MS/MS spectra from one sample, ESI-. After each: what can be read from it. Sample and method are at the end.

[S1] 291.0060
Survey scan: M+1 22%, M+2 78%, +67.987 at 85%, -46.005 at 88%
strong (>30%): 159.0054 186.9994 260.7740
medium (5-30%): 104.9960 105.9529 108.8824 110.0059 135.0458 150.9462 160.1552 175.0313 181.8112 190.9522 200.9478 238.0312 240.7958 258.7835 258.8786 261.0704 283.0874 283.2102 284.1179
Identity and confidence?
Unknown. RT = 8.3 min Energy setting: 20.

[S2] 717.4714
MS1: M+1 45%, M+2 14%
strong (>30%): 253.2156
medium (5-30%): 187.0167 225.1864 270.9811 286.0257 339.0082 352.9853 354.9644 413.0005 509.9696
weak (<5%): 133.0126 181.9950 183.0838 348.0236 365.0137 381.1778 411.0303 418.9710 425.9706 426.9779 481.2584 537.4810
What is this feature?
Ion C38H70O10P-, likely [M-H]- of C38H71O10P; structure open. Confidence 0.92. RT = 10.0 min Energy setting: 40.

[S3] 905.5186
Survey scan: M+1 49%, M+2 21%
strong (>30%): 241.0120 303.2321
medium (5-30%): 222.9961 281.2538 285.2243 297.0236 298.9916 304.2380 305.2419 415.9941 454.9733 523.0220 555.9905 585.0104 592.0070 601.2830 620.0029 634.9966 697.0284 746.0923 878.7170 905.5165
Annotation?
Fragments are those of a phosphatidylinositol. Mass fits PI 20:4_20:4, C49H79O13P, as [M-H]-. RT = 10.5 min Energy setting: 40.

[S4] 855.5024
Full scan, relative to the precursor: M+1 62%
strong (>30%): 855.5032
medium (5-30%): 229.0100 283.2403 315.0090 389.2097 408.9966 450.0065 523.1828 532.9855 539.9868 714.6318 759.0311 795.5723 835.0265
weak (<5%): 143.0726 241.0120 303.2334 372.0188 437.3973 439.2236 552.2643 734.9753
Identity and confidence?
PI 36:5, C45H77O13P, [M-H]-; phosphatidylinositol by its class-specific fragments. RT = 10.5 min Energy setting: 20.

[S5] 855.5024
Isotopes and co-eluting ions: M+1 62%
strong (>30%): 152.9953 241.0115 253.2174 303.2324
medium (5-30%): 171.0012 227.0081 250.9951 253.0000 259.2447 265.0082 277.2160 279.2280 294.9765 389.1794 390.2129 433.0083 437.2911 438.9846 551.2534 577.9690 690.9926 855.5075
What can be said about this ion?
Fragment formulas: 303.2324 C20H31O2-, 253.2174 C16H29O2-, 152.9953 C3H6O5P-. phosphatidylinositol; PI 16:1_20:4; C45H77O13P; [M-H]-. Chain lengths come from the fragments; sn-positions and double-bond positions are open. RT = 10.5 min Energy setting: 40.

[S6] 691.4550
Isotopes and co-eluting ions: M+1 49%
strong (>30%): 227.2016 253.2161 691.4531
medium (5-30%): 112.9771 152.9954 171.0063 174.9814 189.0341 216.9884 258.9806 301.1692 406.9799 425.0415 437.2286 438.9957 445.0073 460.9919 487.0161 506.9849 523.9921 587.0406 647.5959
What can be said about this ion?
Lipid: PG 14:0_16:1 (C36H69O10P, [M-H]-). RT = 10.6 min Energy setting: 20.

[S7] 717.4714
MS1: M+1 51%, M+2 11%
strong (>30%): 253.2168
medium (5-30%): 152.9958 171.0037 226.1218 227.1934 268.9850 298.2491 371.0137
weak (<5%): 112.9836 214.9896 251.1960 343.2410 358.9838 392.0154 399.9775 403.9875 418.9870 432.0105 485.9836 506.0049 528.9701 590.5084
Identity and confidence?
Level 3: PG 16:1_16:1 | C38H71O10P | [M-H]-. Double-bond positions are not determined. RT = 10.6 min Energy setting: 40.

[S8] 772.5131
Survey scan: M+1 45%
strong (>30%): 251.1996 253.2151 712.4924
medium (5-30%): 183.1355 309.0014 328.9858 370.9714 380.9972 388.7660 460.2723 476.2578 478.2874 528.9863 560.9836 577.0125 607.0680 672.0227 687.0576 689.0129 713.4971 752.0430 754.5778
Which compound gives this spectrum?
[M+HCOO]- of PC 16:1_16:2, C40H74NO8P (rule-based lipid annotation). RT = 10.7 min Energy setting: 20.

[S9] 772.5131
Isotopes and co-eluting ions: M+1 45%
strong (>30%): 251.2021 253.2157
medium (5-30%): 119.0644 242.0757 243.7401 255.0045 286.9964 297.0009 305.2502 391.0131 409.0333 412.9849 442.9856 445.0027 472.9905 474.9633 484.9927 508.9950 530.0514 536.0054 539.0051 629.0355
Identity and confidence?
Assigned ions: 297.0009 C8H10O10P-, 253.2157 C16H29O2-. Ion formula C41H75NO10P-; adduct and structure open. Confidence 0.94. RT = 10.7 min Energy setting: 40.

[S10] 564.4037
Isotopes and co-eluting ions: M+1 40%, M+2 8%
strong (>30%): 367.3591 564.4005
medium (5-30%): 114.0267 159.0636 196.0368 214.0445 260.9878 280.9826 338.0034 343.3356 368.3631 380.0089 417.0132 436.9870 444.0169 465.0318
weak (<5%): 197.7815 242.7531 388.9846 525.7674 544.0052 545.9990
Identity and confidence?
Lipid: LPE 24:0 (C29H60NO7P, [M-H]-). RT = 10.7 min Energy setting: 20.

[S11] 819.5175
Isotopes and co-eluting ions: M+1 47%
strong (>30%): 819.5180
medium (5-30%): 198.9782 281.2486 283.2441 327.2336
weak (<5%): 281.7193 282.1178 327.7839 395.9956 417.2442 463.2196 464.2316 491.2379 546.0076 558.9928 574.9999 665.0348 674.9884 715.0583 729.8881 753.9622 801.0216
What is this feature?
Level 3: PG 18:1_22:6 | C46H77O10P | [M-H]-. RT = 10.8 min Energy setting: 20.

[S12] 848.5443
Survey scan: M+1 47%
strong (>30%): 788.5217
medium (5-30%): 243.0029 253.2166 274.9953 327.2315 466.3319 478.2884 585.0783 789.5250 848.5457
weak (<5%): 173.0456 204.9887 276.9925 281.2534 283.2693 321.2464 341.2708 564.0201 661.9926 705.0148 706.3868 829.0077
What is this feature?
Fragment formulas: 788.5217 C45H75NO8P-, 466.3319 C30H44NO3-, 327.2315 C22H31O2-, 253.2166 C16H29O2-. phosphatidylcholine; PC 16:1_22:6; C46H78NO8P; [M+HCOO]-. RT = 10.9 min Energy setting: 20.

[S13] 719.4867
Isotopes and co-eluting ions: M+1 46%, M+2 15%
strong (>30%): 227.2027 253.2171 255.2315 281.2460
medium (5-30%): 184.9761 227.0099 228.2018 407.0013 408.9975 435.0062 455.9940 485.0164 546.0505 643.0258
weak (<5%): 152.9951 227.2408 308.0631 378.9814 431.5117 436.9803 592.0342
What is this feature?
Level 3: PG 16:0_16:1 | C38H73O10P | [M-H]-. RT = 11.1 min Energy setting: 40.

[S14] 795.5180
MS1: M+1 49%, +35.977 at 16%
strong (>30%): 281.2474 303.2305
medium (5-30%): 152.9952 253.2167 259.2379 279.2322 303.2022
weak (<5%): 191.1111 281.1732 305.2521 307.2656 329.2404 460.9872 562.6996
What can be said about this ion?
PG 18:1_20:4, C44H77O10P, [M-H]-; phosphatidylglycerol (or its isomer BMP) by its class-specific fragments. RT = 11.1 min Energy setting: 40.

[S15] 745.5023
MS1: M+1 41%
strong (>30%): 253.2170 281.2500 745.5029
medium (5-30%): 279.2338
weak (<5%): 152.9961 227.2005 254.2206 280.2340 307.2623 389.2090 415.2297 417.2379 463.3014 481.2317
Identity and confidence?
Characteristic ions: 253.2170 fatty acyl carboxylate 16:1, 152.9961 glycerophosphate minus water. Lipid PG 34:2 (C40H75O10P, [M-H]-), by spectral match. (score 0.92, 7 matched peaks). RT = 11.1 min Energy setting: 20.

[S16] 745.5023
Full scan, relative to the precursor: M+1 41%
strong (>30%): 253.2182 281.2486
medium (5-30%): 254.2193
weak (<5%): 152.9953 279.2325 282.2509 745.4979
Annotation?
[M-H]- of PG 16:1_18:1, C40H75O10P (rule-based lipid annotation). RT = 11.1 min Energy setting: 40.

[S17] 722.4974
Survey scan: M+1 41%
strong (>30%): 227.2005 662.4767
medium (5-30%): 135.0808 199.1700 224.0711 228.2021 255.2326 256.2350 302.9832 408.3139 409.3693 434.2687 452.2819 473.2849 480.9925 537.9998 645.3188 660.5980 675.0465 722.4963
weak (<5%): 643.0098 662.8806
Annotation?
Main product ions: 662.4767 C35H69NO8P-, 227.2005 C14H27O2-, 199.1700 C12H23O2-. PC 14:0_14:0, C36H72NO8P, [M+HCOO]-; phosphatidylcholine by its class-specific fragments. RT = 11.1 min Energy setting: 20.

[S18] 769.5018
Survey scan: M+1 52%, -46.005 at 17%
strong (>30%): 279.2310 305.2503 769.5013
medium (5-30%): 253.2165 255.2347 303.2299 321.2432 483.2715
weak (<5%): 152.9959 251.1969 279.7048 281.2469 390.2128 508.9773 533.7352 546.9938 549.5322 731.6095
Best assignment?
Peaks explained: 483.2715 C22H44O9P-, 321.2432 C20H33O3-, 253.2165 C16H29O2-, 152.9959 C3H6O5P-. Head-group and chain ions give phosphatidylglycerol (or its isomer BMP): PG 18:2_18:2, C42H75O10P, [M-H]-. Double-bond positions are not determined. RT = 11.2 min Energy setting: 20.

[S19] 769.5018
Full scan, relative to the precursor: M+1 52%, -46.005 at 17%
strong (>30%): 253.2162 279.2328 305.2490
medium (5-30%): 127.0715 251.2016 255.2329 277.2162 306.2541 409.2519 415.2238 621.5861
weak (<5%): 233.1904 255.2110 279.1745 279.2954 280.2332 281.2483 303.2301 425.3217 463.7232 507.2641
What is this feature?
Ion formula C42H74O10P-; adduct and structure open. Confidence 1.00. RT = 11.2 min Energy setting: 40.

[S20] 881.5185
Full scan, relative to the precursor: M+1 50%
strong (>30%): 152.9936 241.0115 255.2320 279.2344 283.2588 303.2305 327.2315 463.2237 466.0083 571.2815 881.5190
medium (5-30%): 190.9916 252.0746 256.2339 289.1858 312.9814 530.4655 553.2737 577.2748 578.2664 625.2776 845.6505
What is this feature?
Fragment formulas: 625.2776 C31H46O11P-, 577.2748 C27H46O11P-, 463.2237 C25H36O6P-, 327.2315 C22H31O2-, 255.2320 C16H31O2-, 241.0115 C6H10O8P-. Lipid: PI 16:0_22:6 (C47H79O13P, [M-H]-). RT = 11.2 min Energy setting: 40.

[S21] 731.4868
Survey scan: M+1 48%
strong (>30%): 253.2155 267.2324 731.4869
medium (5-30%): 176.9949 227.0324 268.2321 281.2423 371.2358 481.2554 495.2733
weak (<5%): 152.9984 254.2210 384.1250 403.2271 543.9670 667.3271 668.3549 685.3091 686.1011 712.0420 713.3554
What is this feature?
Fragment formulas: 267.2324 C17H31O2-, 176.9949 C5H6O5P-. Ion C39H72O10P-, likely [M-H]- of C39H73O10P; structure open. Confidence 0.99. RT = 11.2 min Energy setting: 20.

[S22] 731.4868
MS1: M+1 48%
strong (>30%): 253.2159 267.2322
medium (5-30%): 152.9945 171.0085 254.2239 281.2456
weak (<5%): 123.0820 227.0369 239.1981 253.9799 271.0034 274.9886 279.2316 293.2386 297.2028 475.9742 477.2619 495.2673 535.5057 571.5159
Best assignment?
Head-group and chain ions give phosphatidylglycerol (or its isomer BMP): PG 16:1_17:1, C39H73O10P, [M-H]-. Double-bond positions are not determined. RT = 11.2 min Energy setting: 40.

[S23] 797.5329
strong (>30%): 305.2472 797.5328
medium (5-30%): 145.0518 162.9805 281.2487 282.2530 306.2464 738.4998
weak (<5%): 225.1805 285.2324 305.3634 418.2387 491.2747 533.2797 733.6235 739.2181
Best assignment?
Peaks explained: 305.2472 C20H33O2-, 281.2487 C18H33O2-, 162.9805 C4H4O5P-. Ion C44H78O10P-, likely [M-H]- of C44H79O10P; structure open. Confidence 1.00. RT = 11.2 min Energy setting: 20.

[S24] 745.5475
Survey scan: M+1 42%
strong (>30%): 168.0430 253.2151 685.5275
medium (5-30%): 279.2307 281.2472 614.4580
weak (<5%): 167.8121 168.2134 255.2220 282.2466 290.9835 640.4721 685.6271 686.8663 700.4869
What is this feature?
sphingomyelin; SM 34:2;O2; C39H77N2O6P; [M+HCOO]-. Only the total of carbons and double bonds is known. RT = 11.3 min Energy setting: 40.

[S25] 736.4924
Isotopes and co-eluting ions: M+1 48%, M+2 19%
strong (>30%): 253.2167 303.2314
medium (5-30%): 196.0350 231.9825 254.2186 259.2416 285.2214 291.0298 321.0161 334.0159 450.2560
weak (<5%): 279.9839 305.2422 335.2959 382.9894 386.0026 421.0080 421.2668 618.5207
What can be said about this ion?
Ion C41H71NO8P-, likely [M-H]- of C41H72NO8P; structure open. Confidence 0.92. RT = 11.4 min Energy setting: 40.

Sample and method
MS platform: Agilent 6560 Ion Mobility
Run details: run type: pooled QC; method: negative mode, DDA, reversed phase lipidomics; material: Kidney; chromatography: Reversed phase; Thermo Hypersil GOLD aQ (100 x 2.1mm,1.9um)
Title: Hypertonic stress promotes intracellular lipid accumulation via glutamine anaplerosis
Repository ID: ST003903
